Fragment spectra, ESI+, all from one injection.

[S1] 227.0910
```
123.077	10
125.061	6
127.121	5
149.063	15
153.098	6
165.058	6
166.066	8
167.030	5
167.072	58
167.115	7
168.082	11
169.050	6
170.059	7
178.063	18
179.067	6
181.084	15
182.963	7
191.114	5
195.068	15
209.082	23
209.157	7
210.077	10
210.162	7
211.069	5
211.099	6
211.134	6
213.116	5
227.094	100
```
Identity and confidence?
Composition C11H15O5+; not identified further. May be an in-source fragment. tR 2.2 min.
Fragment ions: 227.094 precursor; 209.082 C11H13O4+ (loss of H2O); 181.084 C10H13O3+ (loss of CH2O2); 169.050 C8H9O4+ (loss of C3H6O); 167.072 C9H11O3+ (loss of C2H4O2); 125.061 C7H9O2+

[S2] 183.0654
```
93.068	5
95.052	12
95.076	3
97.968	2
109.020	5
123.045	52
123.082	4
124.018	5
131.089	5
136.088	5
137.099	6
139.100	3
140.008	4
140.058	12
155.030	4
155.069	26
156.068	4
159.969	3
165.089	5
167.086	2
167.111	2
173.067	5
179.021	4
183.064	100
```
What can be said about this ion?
Likely formula C9H10O4 ([M+H]+, ion C9H11O4+). tR 2.6 min.
Fragment ions: 183.064 precursor; 155.069 C8H11O3+ (loss of CO); 123.045 C7H7O2+ (loss of C2H4O2)
Ranked candidates for C9H10O4 [M+H]+: Syringaldehyde, COc1cc(C=O)cc(OC)c1O (0.16); COC(=O)C12C=CC(OO1)C1CC12 (0.04); something else (0.80)

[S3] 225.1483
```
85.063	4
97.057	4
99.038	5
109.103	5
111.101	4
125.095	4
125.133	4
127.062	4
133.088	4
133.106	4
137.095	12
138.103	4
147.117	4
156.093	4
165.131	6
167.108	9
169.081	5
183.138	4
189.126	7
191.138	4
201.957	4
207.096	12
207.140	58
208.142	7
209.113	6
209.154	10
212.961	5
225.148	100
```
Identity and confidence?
Composition C13H21O3+; not identified further. tR 3.2 min.
Fragment ions: 225.148 precursor; 207.140 C13H19O2+ (loss of H2O); 189.126 C13H17O+ (loss of 2 H2O); 183.138 C11H19O2+ (loss of C2H2O); 167.108 C10H15O2+ (loss of C3H6O); 147.117 C11H15+ (loss of C2H6O3); 137.095 C9H13O+ (loss of C4H8O2); 125.133 C9H17+; 125.095 C8H13O+; 109.103 C8H13+
Ranked candidates for C13H20O3 [M+H]+: Annuionone A, CC(=O)CCC1C2(C)COC1(C)CC(=O)C2 (0.08); CC1C=CC2(O)C(C)(C)CC(=O)CC2(C)O1 (0.04); something else (0.88)

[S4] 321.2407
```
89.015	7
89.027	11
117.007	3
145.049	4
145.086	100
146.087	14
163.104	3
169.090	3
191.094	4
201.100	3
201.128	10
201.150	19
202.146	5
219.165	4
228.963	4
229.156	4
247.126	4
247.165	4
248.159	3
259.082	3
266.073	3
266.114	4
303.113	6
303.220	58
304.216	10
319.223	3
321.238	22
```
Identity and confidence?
Composition C18H34NaO3+; not identified further. This ion alone may not settle the call. tR 6.7 min.
Fragment ions: 321.238 precursor; 201.150 C11H21O3+; 145.086 C7H13O3+

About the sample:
Sample origin: Homo sapiens
MS platform: maXis
Preparation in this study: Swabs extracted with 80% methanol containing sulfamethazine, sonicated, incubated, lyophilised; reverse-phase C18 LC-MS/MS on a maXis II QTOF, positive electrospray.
Sample metadata: clinical group: deceased; method: reverse phase C18, positive ESI, maXis II; treatment: decomposition of donor body outdoors; material: skin swab; extract: 80% methanol
Data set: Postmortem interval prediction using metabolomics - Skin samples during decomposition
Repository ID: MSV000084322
